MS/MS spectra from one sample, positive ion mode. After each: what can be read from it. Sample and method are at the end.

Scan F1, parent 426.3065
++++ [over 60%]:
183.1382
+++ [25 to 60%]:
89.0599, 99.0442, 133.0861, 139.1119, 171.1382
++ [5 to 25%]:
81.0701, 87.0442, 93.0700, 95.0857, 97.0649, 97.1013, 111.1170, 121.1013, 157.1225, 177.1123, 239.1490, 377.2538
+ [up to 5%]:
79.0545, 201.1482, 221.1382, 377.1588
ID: C20H44NO8+; most likely C20H40O8 as [M+NH4]+. No structure assigned. RT 8.4 min.
Chance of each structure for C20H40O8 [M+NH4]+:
  COC(=O)CCCCCCCCOCCOCCOCCOCCOCCO (in silico) (13%)
  not listed (87%)

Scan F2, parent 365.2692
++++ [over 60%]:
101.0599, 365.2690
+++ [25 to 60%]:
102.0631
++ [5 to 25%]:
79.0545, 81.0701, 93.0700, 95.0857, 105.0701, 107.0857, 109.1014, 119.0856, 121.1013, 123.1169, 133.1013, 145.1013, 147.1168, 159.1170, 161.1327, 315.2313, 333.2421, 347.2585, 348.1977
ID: Composition C22H37O4+; not identified further. RT 8.4 min.

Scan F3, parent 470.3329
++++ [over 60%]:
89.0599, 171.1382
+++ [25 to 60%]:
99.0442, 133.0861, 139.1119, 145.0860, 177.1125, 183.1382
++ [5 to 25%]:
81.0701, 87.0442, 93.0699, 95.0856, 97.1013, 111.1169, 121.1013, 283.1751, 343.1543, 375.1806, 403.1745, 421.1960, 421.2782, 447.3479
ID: C22H48NO9+; most likely C22H44O9 as [M+NH4]+. No structure assigned. RT 8.5 min.

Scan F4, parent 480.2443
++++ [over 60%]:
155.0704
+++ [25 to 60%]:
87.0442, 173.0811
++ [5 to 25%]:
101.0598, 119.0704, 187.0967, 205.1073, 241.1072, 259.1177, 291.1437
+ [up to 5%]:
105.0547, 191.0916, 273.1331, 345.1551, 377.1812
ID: C21H38NO11+; most likely C21H34O11 as [M+NH4]+. No structure assigned. Likely class: Carboxylic acids and derivatives. RT 8.5 min.
Chance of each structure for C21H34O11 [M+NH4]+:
  COC(=O)CC(C)OC(=O)CC(C)OC(=O)CC(C)OC(=O)CC(C)OC(=O)CC(C)O (in silico) (18%)
  not listed (82%)

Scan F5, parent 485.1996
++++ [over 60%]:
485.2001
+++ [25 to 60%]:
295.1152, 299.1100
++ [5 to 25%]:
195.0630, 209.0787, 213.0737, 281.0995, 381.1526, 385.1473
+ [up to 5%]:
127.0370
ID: C21H34NaO11+; most likely C21H34O11 as [M+Na]+. No structure assigned. Likely class: Carboxylic acids and derivatives. RT 8.5 min.
Chance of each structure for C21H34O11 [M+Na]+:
  COC(=O)CC(C)OC(=O)CC(C)OC(=O)CC(C)OC(=O)CC(C)OC(=O)CC(C)O (in silico) (23%)
  not listed (77%)

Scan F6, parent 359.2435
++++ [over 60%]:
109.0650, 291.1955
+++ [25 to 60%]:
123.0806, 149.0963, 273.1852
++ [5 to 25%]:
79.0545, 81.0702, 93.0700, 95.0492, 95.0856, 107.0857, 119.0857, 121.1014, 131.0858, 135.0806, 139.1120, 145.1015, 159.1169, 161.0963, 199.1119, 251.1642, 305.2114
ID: C19H35O6+; most likely C19H34O6 as [M+H]+. No structure assigned. Likely class: Fatty Acyls. RT 8.6 min.

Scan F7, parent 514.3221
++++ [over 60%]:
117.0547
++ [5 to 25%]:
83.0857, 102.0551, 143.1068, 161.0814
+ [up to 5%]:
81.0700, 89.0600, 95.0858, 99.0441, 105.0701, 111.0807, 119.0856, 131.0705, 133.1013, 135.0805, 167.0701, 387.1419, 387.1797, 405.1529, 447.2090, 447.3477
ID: C23H48NO11+; most likely C23H44O11 as [M+NH4]+. No structure assigned. Likely class: Carboxylic acids and derivatives. RT 8.6 min.

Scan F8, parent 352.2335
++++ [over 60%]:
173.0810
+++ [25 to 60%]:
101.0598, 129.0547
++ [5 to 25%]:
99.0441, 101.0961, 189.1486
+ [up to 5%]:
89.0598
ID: C16H34NO7+; most likely C16H30O7 as [M+NH4]+. No structure assigned. RT 8.7 min.
Chance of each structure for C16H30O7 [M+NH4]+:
  CCCCOCCOCCOCCOC(=O)CCCC(=O)OC (in silico) (18%)
  not listed (82%)

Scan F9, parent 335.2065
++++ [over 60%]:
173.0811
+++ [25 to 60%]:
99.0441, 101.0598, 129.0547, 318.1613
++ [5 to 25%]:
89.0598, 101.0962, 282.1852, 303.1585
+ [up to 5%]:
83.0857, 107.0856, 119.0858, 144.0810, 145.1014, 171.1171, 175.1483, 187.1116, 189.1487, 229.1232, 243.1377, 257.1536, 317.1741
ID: C16H31O7+; most likely C16H30O7 as [M+H]+. No structure assigned. RT 8.7 min.
Chance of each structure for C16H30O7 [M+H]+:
  CCCCOCCOCCOCCOC(=O)CCCC(=O)OC (in silico) (15%)
  not listed (85%)

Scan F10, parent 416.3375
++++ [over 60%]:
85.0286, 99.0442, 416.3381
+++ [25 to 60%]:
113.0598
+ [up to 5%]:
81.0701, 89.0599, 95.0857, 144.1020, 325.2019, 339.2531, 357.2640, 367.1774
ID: Lipid: CAR 16:0;O (C23H45NO5, [M+H]+). RT 8.7 min.

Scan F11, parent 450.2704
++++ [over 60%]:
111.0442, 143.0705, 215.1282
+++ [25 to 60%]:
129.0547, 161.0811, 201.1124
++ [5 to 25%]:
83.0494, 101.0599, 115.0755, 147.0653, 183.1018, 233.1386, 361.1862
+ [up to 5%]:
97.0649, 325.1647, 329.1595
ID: C21H40NO9+; most likely C21H36O9 as [M+NH4]+. No structure assigned. RT 8.8 min.

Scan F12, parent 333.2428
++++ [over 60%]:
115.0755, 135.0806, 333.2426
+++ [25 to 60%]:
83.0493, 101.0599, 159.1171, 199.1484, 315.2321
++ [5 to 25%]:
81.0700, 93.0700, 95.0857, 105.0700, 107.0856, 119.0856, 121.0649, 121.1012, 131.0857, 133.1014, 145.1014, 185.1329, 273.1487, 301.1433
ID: Composition C21H33O3+; not identified further. RT 8.8 min.

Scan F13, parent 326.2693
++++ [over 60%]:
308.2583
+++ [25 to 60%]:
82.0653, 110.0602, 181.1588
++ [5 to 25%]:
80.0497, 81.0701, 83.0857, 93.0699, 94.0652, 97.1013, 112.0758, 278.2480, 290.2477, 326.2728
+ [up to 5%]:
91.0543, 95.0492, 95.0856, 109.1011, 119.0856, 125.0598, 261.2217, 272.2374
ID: Composition C19H36NO3+; not identified further. RT 8.8 min.

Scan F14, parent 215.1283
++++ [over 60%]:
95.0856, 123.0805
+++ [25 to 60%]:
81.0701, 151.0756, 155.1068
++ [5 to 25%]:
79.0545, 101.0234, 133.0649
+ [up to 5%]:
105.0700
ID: C11H19O4+; most likely C11H18O4 as [M+H]+. No structure assigned. RT 8.8 min.

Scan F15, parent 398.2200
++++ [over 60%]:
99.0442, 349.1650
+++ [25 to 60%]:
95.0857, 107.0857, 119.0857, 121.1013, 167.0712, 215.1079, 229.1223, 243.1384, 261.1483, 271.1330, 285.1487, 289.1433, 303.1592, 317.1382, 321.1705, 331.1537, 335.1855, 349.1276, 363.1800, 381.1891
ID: C20H32NO7+; most likely C20H28O7 as [M+NH4]+. No structure assigned. RT 8.9 min.

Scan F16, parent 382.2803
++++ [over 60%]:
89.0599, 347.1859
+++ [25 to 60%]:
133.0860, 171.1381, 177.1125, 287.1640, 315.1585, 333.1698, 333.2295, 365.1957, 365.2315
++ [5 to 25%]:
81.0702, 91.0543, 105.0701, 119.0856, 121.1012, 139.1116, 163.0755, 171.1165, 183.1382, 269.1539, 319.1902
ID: C18H40NO7+; most likely C18H36O7 as [M+NH4]+. No structure assigned. RT 8.9 min.

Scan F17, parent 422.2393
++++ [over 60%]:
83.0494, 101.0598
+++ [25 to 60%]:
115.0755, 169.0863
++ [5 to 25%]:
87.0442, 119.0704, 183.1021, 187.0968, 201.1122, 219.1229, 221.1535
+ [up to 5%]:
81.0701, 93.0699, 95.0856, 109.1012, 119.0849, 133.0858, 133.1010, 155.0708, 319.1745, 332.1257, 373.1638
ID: C19H36NO9+; most likely C19H32O9 as [M+NH4]+. No structure assigned. RT 8.9 min.

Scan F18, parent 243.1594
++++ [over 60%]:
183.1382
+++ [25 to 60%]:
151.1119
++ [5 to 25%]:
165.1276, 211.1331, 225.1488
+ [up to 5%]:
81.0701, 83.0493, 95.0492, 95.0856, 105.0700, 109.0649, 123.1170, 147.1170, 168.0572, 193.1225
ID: Composition C13H23O4+; not identified further. RT 9.0 min.

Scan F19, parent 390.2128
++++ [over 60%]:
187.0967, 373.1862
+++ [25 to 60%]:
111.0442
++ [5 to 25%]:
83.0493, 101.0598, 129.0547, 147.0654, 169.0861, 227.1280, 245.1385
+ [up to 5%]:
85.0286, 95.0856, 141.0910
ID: Composition C18H32NO8+; not identified further. Likely class: Carboxylic acids and derivatives. RT 9.0 min.

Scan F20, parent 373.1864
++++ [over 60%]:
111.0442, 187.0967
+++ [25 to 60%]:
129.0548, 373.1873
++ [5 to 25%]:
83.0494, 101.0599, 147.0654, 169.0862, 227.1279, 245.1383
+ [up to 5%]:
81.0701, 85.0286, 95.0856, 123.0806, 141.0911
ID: Composition C18H29O8+; not identified further. RT 9.0 min.

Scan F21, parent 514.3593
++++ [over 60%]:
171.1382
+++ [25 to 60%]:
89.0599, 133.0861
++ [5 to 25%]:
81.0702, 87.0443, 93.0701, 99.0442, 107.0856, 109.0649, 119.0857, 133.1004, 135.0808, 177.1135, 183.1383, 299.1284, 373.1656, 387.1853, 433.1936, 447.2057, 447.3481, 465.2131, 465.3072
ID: C24H52NO10+; most likely C24H48O10 as [M+NH4]+. No structure assigned. Likely class: Fatty Acyls. RT 9.0 min.

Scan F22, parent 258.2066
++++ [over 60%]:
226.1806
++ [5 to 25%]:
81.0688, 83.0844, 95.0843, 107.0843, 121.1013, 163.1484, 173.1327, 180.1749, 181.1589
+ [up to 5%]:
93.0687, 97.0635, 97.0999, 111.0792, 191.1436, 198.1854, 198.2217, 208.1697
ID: C14H28NO3+; most likely C14H27NO3 as [M+H]+. No structure assigned. Likely class: Fatty Acyls. RT 9.1 min.
Chance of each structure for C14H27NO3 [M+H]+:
  COC(=O)CCCCCCCCCCCC(N)=O (in silico) (9%)
  14-amino-14-oxotetradecanoic acid, NC(=O)CCCCCCCCCCCCC(=O)O (in silico) (3%)
  not listed (88%)

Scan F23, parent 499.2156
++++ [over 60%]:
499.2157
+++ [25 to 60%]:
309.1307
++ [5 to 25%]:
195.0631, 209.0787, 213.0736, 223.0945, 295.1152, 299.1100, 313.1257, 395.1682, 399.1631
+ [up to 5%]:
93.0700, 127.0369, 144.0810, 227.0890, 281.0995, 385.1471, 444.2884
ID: C22H36NaO11+; most likely C22H36O11 as [M+Na]+. No structure assigned. RT 9.1 min.

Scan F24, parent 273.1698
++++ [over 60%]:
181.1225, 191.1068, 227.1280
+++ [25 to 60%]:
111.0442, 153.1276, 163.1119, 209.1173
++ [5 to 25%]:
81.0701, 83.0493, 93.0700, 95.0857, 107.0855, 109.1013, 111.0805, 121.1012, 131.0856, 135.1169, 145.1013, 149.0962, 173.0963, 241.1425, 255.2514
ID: C14H25O5+; most likely C14H24O5 as [M+H]+. No structure assigned. RT 9.1 min.

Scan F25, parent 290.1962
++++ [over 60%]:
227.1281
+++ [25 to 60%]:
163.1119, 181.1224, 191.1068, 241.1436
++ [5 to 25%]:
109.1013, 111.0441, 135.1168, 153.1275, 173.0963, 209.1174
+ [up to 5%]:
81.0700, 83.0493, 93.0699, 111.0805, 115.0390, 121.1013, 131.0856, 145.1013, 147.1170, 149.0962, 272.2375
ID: Level 3: related to the [M+NH4]+ ion of 4-Oxododecanedioic acid, O=C(O)CCCCCCCC(=O)CCC(=O)O, with +C2H4 (+28.0313 Da). Likely C14H24O5, observed as [M+NH4]+. The link is tentative. RT 9.1 min.

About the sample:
Source given for the study: environmental samples
Instrument: Q Exactive
Preparation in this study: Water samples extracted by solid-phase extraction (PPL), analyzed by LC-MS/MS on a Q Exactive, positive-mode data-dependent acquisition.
Setting: coral reef, Moorea
Material: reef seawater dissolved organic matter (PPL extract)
Extract: solid-phase extraction (PPL)
Study: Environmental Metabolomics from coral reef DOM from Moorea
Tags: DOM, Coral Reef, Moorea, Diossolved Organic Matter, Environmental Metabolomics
